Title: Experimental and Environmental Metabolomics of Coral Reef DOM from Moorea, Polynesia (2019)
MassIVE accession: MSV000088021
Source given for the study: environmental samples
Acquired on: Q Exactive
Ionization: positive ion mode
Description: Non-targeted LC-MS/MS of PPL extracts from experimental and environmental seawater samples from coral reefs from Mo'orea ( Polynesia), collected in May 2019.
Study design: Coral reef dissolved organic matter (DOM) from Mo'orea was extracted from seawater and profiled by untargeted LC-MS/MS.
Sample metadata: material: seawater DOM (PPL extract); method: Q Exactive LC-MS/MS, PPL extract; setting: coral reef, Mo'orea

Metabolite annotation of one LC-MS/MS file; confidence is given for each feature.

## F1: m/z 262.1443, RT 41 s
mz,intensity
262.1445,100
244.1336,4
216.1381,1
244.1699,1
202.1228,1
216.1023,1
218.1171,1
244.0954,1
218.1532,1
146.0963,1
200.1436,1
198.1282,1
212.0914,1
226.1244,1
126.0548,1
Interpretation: Composition C15H20NO3+; not identified further. Estimated probability 1.00.
Peaks: 262.1445: C15H20NO3+ precursor | 244.1336: C15H18NO2+ loss of H2O | 218.1532: C14H20NO+ loss of CO2 | 218.1171: C13H16NO2+ loss of C2H4O | 216.1381: C14H18NO+ loss of CH2O2 | 216.1023: C13H14NO2+ loss of C2H6O | 202.1228: C13H16NO+ loss of C2H4O2 | 200.1436: C14H18N+ loss of CH2O3 | 198.1282: C14H16N+ loss of CH2O2 + H2O | 146.0963: C10H12N+ | 126.0548: C6H8NO2+

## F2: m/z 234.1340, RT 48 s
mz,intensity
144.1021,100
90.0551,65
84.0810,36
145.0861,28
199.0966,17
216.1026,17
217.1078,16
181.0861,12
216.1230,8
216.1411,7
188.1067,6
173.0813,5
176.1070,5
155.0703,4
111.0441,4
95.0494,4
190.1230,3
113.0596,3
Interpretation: Composition C10H20NO5+; not identified further. Estimated probability 1.00.
Peaks: 217.1078: C10H17O5+ loss of NH3 | 216.1230: C10H18NO4+ loss of H2O | 199.0966: C10H15O4+ loss of H2O + NH3 | 181.0861: C10H13O3+ loss of 2 H2O + NH3 | 173.0813: C8H13O4+ loss of C2H7NO | 155.0703: C8H11O3+ loss of C2H9NO2 | 145.0861: C7H13O3+ loss of C3H7NO2 | 144.1021: C7H14NO2+ loss of C3H6O3 | 90.0551: C3H8NO2+ | 84.0810: C5H10N+

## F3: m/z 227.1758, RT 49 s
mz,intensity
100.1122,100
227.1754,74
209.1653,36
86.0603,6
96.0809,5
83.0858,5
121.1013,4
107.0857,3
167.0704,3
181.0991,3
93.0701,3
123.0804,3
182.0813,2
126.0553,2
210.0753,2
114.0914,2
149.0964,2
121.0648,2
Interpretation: Composition C12H23N2O2+; not identified further. Estimated probability 1.00.
Peaks: 227.1754: C12H23N2O2+ precursor | 209.1653: C12H21N2O+ loss of H2O | 100.1122: C6H14N+ | 96.0809: C6H10N+ | 86.0603: C4H8NO+ | 83.0858: C6H11+
